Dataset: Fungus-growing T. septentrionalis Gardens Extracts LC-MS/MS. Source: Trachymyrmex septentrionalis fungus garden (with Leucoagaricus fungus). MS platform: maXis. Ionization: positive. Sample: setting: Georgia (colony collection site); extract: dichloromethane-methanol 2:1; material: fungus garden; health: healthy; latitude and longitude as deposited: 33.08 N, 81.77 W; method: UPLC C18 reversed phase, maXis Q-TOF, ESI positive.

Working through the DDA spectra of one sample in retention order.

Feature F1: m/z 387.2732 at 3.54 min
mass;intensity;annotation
109.102;25;
178.077;21;
178.121;414;C9H17NNaO+
179.121;20;
196.124;15;
205.055;16;
205.132;999;C10H18N2NaO+
205.183;16;
206.137;112;
206.893;18;
213.123;15;
220.081;18;
222.918;14;
226.103;18;
229.056;25;
229.105;19;
237.041;14;
254.882;18;
262.988;19;
311.168;19;
349.221;21;
353.213;14;
-> Ion formula C20H36N4NaO2+; adduct and structure open.

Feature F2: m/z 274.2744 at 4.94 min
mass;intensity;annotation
102.090;50;
106.084;36;
148.090;23;
162.991;11;
184.079;20;
186.222;16;C12H28N+
205.128;11;
230.247;85;C14H32NO+
231.249;8;
248.968;12;
255.223;18;
256.204;12;
256.262;183;C16H34NO+
258.275;18;
274.274;999;precursor
-> Ion formula C16H36NO2+; adduct and structure open.

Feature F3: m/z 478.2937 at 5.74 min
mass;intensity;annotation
95.088;162;
97.100;41;
105.066;40;
109.101;114;C8H13+
111.115;45;
121.102;48;C9H13+
123.121;60;
124.012;55;
135.124;88;
147.115;61;
159.116;46;C12H15+
165.162;42;
225.044;52;
237.110;44;
291.133;48;
306.278;199;C20H36NO+
337.275;999;C21H37O3+
338.281;291;C17H41NO3P+
339.280;83;
393.969;46;
455.084;115;
456.050;51;
-> Level 3: LPE 18:2 | C23H44NO7P | [M+H]+. Double-bond position and branching are not determined.

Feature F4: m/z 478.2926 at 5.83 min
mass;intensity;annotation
95.083;51;
98.985;119;H4O4P+
107.087;62;
110.103;61;
111.085;45;
114.955;39;
121.065;37;
121.098;80;
135.116;49;C10H15+
153.125;33;
189.168;33;
207.108;36;
225.146;36;
251.207;35;
263.232;58;
306.283;175;
324.066;50;
332.036;35;
337.274;999;C21H37O3+
338.274;116;
349.108;33;
358.090;35;
-> Level 3: LPE 18:2 | C23H44NO7P | [M+H]+.

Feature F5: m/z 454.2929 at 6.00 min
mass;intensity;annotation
109.106;48;
124.021;45;
147.048;61;
155.013;157;
163.084;47;
171.079;46;
175.149;40;
177.090;64;
181.109;52;
184.086;46;
216.057;51;
225.128;47;C16H17O+
282.221;39;
282.256;69;
282.284;145;
294.141;41;
313.219;59;
313.274;999;C19H37O3+
314.079;45;
314.283;134;
315.294;82;
331.212;36;
-> [M+H]+ of LPE 16:0, C21H44NO7P (rule-based lipid annotation).

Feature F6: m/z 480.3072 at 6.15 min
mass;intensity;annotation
98.981;218;
109.100;125;
122.105;145;
135.117;107;C10H15+
169.987;134;
188.920;84;
222.190;107;
266.251;151;
281.799;148;
285.204;98;
285.792;116;
308.299;168;
309.299;90;
337.294;113;
339.290;999;C21H39O3+
339.363;87;
340.297;318;
366.150;176;
411.215;101;
416.414;99;
429.368;105;
456.517;92;
-> LPE 18:1, C23H46NO7P, [M+H]+; lysophosphatidylethanolamine by its class-specific fragments.

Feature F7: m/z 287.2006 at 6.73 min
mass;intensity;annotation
135.081;46;C9H11O+
138.100;40;
140.103;50;
142.079;47;
153.005;38;
157.101;234;C12H13+
171.119;64;
185.126;92;
188.908;54;
189.164;46;C14H21+
197.136;40;
204.894;45;
214.171;52;
237.827;52;
241.158;73;C17H21O+
241.195;999;C18H25+
242.198;217;
249.115;46;
249.137;54;
249.184;42;C16H25O2+
257.200;40;
272.201;57;
-> Ion formula C19H27O2+; adduct and structure open. This ion alone may not settle the call.

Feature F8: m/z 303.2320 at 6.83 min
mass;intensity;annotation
95.091;144;
107.085;273;C8H11+
109.100;161;
121.098;177;
123.118;434;C9H15+
133.102;472;C10H13+
135.114;207;
136.120;145;
145.101;276;C11H13+
147.117;334;C11H15+
148.128;231;
149.133;354;C11H17+
159.118;650;C12H15+
161.136;362;
173.131;658;C13H17+
201.161;278;
202.166;254;
215.177;231;
247.171;204;C16H23O2+
255.213;188;
257.225;999;C19H29+
258.230;463;
-> Ion formula C20H31O2+; adduct and structure open.

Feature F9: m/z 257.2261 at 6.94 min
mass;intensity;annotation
105.070;237;C8H9+
123.117;42;C9H15+
129.071;110;C10H9+
131.067;52;
131.085;50;C10H11+
133.101;999;C10H13+
134.106;256;
141.889;38;
142.077;53;
145.081;57;
145.101;135;C11H13+
147.120;99;
157.085;49;
164.146;63;
187.153;58;
195.119;52;
-> Ion formula C19H29+; adduct and structure open.

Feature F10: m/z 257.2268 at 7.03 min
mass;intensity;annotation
103.056;36;
105.069;153;C8H9+
106.074;29;
117.074;30;
118.075;25;
118.101;34;
119.105;32;
124.071;19;
131.086;29;
131.112;26;
133.100;999;C10H13+
134.104;145;
137.115;25;
145.104;54;
147.115;131;
173.093;23;
173.141;44;
183.169;22;
185.124;21;
187.199;34;
217.109;29;
238.209;27;
-> Ion formula C19H29+; adduct and structure open. Possibly formed in the source.

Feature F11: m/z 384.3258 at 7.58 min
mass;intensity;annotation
100.077;87;C5H10NO+
100.110;106;
114.092;94;C6H12NO+
117.060;78;
131.084;167;
133.101;999;C10H13+
137.131;110;
145.099;215;
147.111;84;
159.118;106;C12H15+
173.135;75;
182.146;99;
187.148;690;C14H19+
243.170;209;
260.204;65;
267.211;138;C20H27+
285.221;150;C20H29O+
300.233;83;C20H30NO+
326.246;64;C22H32NO+
342.281;81;C23H36NO+
382.309;112;
384.325;458;precursor
-> Ion formula C26H42NO+; adduct and structure open.

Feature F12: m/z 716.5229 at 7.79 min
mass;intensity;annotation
95.085;75;C7H11+
109.099;86;
111.076;48;
115.074;52;C6H11O2+
123.116;50;C9H15+
151.162;45;
163.146;85;
184.073;66;C5H15NO4P+
239.234;55;
239.268;50;
263.239;47;C18H31O+
280.951;46;
306.280;84;C20H36NO+
309.156;45;
313.266;50;
387.238;50;
463.282;57;C23H44O7P+
575.502;999;C37H67O4+
576.506;512;
577.508;155;
578.536;65;
658.423;49;
-> Ion formula C39H75NO8P+; adduct and structure open.

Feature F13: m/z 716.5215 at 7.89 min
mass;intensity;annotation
95.086;34;
109.099;24;
123.115;41;
135.117;29;
149.131;26;
163.150;43;
175.150;28;
184.074;22;
221.202;20;
239.239;109;
263.234;65;
306.281;60;C20H36NO+
307.285;32;
313.273;37;
337.278;49;
393.241;19;
436.282;20;
573.487;23;
575.504;999;C37H67O4+
576.506;447;
577.510;110;
578.513;24;
-> Fragments are those of a phosphatidylethanolamine. Mass fits PE 34:2, C39H74NO8P, as [M+H]+.

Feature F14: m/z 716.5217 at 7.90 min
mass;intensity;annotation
95.085;44;C7H11+
97.065;26;
111.120;39;
123.116;126;
127.150;38;
135.120;74;
137.133;34;
151.150;38;
173.022;31;
179.148;33;
184.070;60;
193.163;28;
239.238;103;C16H31O+
245.224;30;
263.238;105;C18H31O+
282.279;26;
306.278;81;C20H36NO+
313.274;91;C19H37O3+
337.274;37;
575.500;999;
576.502;393;
577.509;73;
-> Ion formula C39H75NO8P+; adduct and structure open.

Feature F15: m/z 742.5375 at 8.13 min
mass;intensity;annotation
95.085;52;C7H11+
123.132;66;
135.116;157;C10H15+
149.161;70;
163.152;139;
167.146;70;
184.076;214;C12H10NO+
189.168;85;
263.216;52;
263.240;132;
265.254;77;C18H33O+
306.273;69;
308.294;171;C20H38NO+
337.268;85;
339.296;91;
340.285;60;C20H38NO3+
599.512;77;
600.509;157;C35H71NO4P+
601.524;999;C39H69O4+
602.526;383;
603.529;553;
604.553;82;
-> Ion formula C41H77NO8P+; adduct and structure open. Class: Glycerophospholipids.

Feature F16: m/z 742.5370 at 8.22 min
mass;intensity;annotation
95.084;80;
135.119;71;
137.132;92;C10H17+
163.148;93;C12H19+
164.012;83;C4H7NO4P+
184.075;115;
245.230;73;
263.240;153;
265.253;114;C18H33O+
273.150;80;C17H21O3+
306.283;66;
308.295;152;C20H38NO+
337.279;69;
451.245;83;C21H40O8P+
598.484;125;
599.501;226;C39H67O4+
600.500;83;C38H66NO4+
601.518;999;C39H69O4+
602.520;318;
603.531;479;
604.536;162;
740.530;74;
-> Ion formula C41H77NO8P+; adduct and structure open. Class: Glycerophospholipids.

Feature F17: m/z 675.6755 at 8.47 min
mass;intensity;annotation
95.085;60;C7H11+
97.104;78;
114.092;62;C6H12NO+
121.100;55;
125.131;89;C9H17+
135.116;80;C10H15+
149.133;100;C11H17+
156.139;56;C9H18NO+
163.148;122;C12H19+
177.163;66;C13H21+
184.168;61;C11H22NO+
191.183;62;
198.187;76;
212.197;60;
226.217;74;C14H28NO+
268.257;59;
282.274;70;
303.305;266;C22H39+
304.305;64;
321.312;320;
338.341;999;C22H44NO+
339.343;178;
-> Ion formula C44H87N2O2+; adduct and structure open.

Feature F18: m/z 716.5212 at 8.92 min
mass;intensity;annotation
95.092;56;
109.104;85;
175.153;60;
184.078;78;
219.209;54;
221.189;55;C15H25O+
239.237;126;C16H31O+
240.246;58;
247.243;73;C18H31+
252.262;57;
256.095;65;
263.237;82;C18H31O+
264.265;167;
335.206;83;
391.291;55;
533.006;55;
575.503;999;C37H67O4+
576.508;373;
577.362;67;
577.505;105;
714.343;82;
716.525;60;precursor
-> Ion formula C39H75NO8P+; adduct and structure open.

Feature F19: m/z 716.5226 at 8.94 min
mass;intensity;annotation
123.107;59;
133.098;55;
164.077;47;
184.075;157;C12H10NO+
196.219;64;
203.176;47;
206.185;55;
263.237;135;C18H31O+
265.185;50;
282.278;66;C18H36NO+
306.285;64;
313.272;128;C19H37O3+
367.371;46;
385.003;49;
399.272;232;
575.504;999;C37H67O4+
576.504;256;
576.577;47;
577.504;145;
584.641;46;
610.470;46;
714.351;92;
-> Ion formula C39H75NO8P+; adduct and structure open.

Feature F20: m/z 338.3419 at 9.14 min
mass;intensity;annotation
100.051;122;
116.102;76;
130.122;81;C7H16NO+
139.109;90;
142.108;64;
163.143;123;
170.090;77;
181.162;115;
186.043;56;
225.128;82;
255.114;73;
256.262;999;C16H34NO+
256.299;125;C17H38N+
257.244;73;
257.268;115;
270.131;77;
277.858;58;
295.149;58;
336.255;115;
338.340;142;precursor
-> Ion formula C22H44NO+; adduct and structure open.

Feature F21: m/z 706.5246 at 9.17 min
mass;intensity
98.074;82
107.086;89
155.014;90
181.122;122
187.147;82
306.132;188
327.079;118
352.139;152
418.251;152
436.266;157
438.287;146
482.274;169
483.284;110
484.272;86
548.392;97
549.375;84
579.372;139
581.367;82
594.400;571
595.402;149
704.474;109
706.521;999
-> Unassigned.

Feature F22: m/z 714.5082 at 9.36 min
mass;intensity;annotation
111.117;55;C8H15+
122.104;60;
124.121;71;
133.110;54;
155.009;67;
161.145;73;
163.150;70;
183.212;53;C13H27+
237.225;113;
239.093;85;C12H15O5+
263.240;108;
276.267;67;C19H34N+
280.266;102;C18H34NO+
301.251;60;C21H33O+
306.275;90;
423.295;56;
425.289;65;
513.013;52;
573.493;999;
574.492;248;
575.506;290;C37H67O4+
576.516;54;
-> Level 3: PE 34:3 | C39H72NO8P | [M+H]+.

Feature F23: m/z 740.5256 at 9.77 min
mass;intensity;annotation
149.047;93;
161.132;100;C12H17+
177.061;108;
233.122;94;
234.114;150;C13H16NO3+
239.108;193;C16H15O2+
263.237;248;C18H31O+
264.256;93;
306.282;122;C20H36NO+
337.273;159;C21H37O3+
340.063;105;
341.027;97;
360.024;102;
391.231;87;
391.272;117;
575.675;84;
597.937;96;
599.503;999;C39H67O4+
600.503;531;
601.502;180;
624.383;78;
682.662;89;
-> phosphatidylethanolamine; PE 36:4; C41H74NO8P; [M+H]+.

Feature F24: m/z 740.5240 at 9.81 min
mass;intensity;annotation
95.085;45;C7H11+
96.088;48;
105.067;42;
147.118;71;
163.152;59;
175.153;45;
193.163;41;
263.235;163;
264.234;54;C17H30NO+
279.133;46;
297.141;40;
306.279;105;C20H36NO+
319.257;56;
335.276;40;
337.281;65;
392.261;59;C26H34NO2+
409.261;55;
410.278;46;
599.503;999;C39H67O4+
600.326;39;
600.506;349;
601.511;77;
-> Fragments are those of a phosphatidylethanolamine. Mass fits PE 36:4, C41H74NO8P, as [M+H]+.

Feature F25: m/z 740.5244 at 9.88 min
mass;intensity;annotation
95.088;78;
109.102;50;C8H13+
123.115;85;
135.118;33;
137.137;51;
147.119;40;
149.128;47;
161.138;33;
175.152;55;
176.149;39;
189.166;57;
245.228;37;
263.238;197;C18H31O+
301.254;32;
306.283;71;
308.288;39;
319.264;44;C21H35O2+
337.274;112;C21H37O3+
599.504;999;C39H67O4+
599.603;33;
600.509;341;
601.492;35;
-> Lipid: PE 36:4 (C41H74NO8P, [M+H]+).
